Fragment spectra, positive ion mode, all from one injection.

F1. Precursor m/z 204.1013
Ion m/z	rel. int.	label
92.0466	95
107.0719	345
108.0763	41
125.0446	60
132.0802	93	C9H10N+ loss of C3H4O2
144.0784	248
158.0956	286	C11H12N+ loss of CH2O2
174.0940	43
178.0777	42
186.0901	91	C12H12NO+ loss of H2O
187.0985	87
202.0890	64
204.1011	999	C12H14NO2+ precursor
ID: The ion is C12H14NO2+. Estimated probability 0.98. Retention time: 0.4 min.

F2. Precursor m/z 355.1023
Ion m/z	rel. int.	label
89.0395	17	C7H5+
117.0332	51	C8H5O+
135.0420	160
145.0281	158	C9H5O2+
163.0381	999	C9H7O3+
164.0435	98
165.0524	17
ID: Neutral formula C16H18O9 ([M+H]+); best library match Chlorogenic Acid, SMILES O=C(C=Cc1ccc(O)c(O)c1)OC1CC(O)(C(=O)O)CC(O)C1O. The spectrum does not separate it from Cryptochlorogenic acid (O=C(C=Cc1ccc(O)c(O)c1)OC1C(O)CC(O)(C(=O)O)CC1O). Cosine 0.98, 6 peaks. Retention time: 0.8 min.

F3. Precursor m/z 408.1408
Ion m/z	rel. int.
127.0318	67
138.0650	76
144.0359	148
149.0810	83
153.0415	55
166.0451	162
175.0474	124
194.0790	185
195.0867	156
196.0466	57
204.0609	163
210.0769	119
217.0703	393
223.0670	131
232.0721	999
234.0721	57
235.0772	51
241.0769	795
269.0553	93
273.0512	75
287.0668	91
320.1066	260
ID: No confident match or formula. Retention time: 2.0 min.

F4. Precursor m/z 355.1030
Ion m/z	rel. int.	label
117.0324	41	C8H5O+
135.0430	234	C8H7O2+
136.0472	30
145.0277	134	C9H5O2+
163.0387	999	C9H7O3+
164.0428	59
194.0784	29
195.0870	23
ID: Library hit: Chlorogenic Acid; C16H18O9; [M+H]+; c1cc(O)c(O)cc1C=CC(=O)OC1CC(O)(C(=O)O)CC(O)C1O. Alternative with the same formula: Cryptochlorogenic acid (O=C(C=Cc1ccc(O)c(O)c1)OC1C(O)CC(O)(C(=O)O)CC1O). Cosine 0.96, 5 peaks. Retention time: 2.1 min.

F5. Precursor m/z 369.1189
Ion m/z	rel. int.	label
117.0326	116	C8H5O+
145.0266	627	C9H5O2+
149.0585	87	C9H9O2+
163.0369	45
177.0546	999	C10H9O3+
178.0582	103
ID: 3-O-Feruloylquinic acid, COc1cc(C=CC(=O)OC2CC(O)(C(=O)O)CC(O)C2O)ccc1O or a close isomer (C17H20O9, [M+H]+). Class: Organooxygen compounds. Estimated probability 0.96. Retention time: 3.3 min.
Candidates for C17H20O9 [M+H]+, with the chance of each: 3-O-Feruloylquinic acid, COc1cc(C=CC(=O)OC2CC(O)(C(=O)O)CC(O)C2O)ccc1O 0.35 | COc1ccc(C=CC(=O)OC2CC(O)(C(=O)O)CC(O)C2O)cc1O 0.08 | 4-Feruloylquinic acid, COc1cc(C=CC(=O)OC2C(O)CC(O)(C(=O)O)CC2O)ccc1O 0.04 | other 0.53

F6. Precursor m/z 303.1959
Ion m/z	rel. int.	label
98.9743	315
105.0696	287	C8H9+
116.9846	167
117.0689	194	C9H9+
119.0850	487	C9H11+
129.0674	191
131.0841	576	C10H11+
143.0849	202	C11H11+
145.1006	324	C11H13+
155.0851	273	C12H11+
157.1024	303
158.9966	185
159.1142	167
169.1002	294	C13H13+
177.0079	211
183.1175	279	C14H15+
197.1332	193	C15H17+
211.1476	999	C16H19+ loss of C3H8O3
229.1207	305	C15H17O2+ loss of C4H10O
239.1791	391	C18H23+ loss of CH2O2 + H2O
267.1740	153	C19H23O+ loss of 2 H2O
285.1841	502	C19H25O2+ loss of H2O
ID: The ion is C19H27O3+. Estimated probability 0.95. Retention time: 3.7 min.

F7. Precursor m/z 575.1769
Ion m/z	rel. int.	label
135.0431	57	C8H7O2+
145.0279	94	C9H5O2+
163.0385	999	C9H7O3+
164.0420	127
221.0787	140	C12H13O4+
395.1319	22
ID: The ion is C28H31O13+. Estimated probability 0.99. Retention time: 4.2 min.

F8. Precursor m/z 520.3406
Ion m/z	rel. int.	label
86.0960	25
104.1069	166	C5H14NO+
124.9991	87	C2H6O4P+
184.0728	999	C5H15NO4P+
185.0773	99
258.1084	48	C8H21NO6P+
337.2731	38
502.3341	39
520.3404	284	C26H51NO7P+ precursor
ID: Level 3: LPC 18:2 | C26H50NO7P | [M+H]+. Retention time: 6.8 min.

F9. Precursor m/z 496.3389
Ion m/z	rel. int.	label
86.0963	29
104.1065	116	C5H14NO+
105.1106	45
125.0022	65
184.0725	999	C5H15NO4P+
185.0760	81
313.2734	53	C19H37O3+
478.3302	73	C24H49NO6P+ loss of H2O
496.3393	129	C24H51NO7P+ precursor
ID: LPC 16:0, C24H50NO7P, [M+H]+; lysophosphatidylcholine by its class-specific fragments. The spectrum gives chain length, not branching or attachment site. Retention time: 7.0 min.

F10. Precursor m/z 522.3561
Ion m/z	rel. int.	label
104.1062	183	C5H14NO+
125.0012	100
184.0734	999	C5H15NO4P+
185.0806	40	C9H13O4+
504.3458	70	C26H51NO6P+ loss of H2O
522.3574	207	C26H53NO7P+ precursor
ID: Level 3: LPC 18:1 | C26H52NO7P | [M+H]+. Retention time: 7.2 min.

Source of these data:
Source: Coffea arabica
Mass spectrometer: maXis
Sample: extract: ethanol-water (19:1); latitude and longitude as deposited: 32.87 N, 117.23 W; method: C18 reverse phase UHPLC, maXis Impact HD, ESI positive; material: solid coffee (ground or whole beans); coffee form: ground
Dataset: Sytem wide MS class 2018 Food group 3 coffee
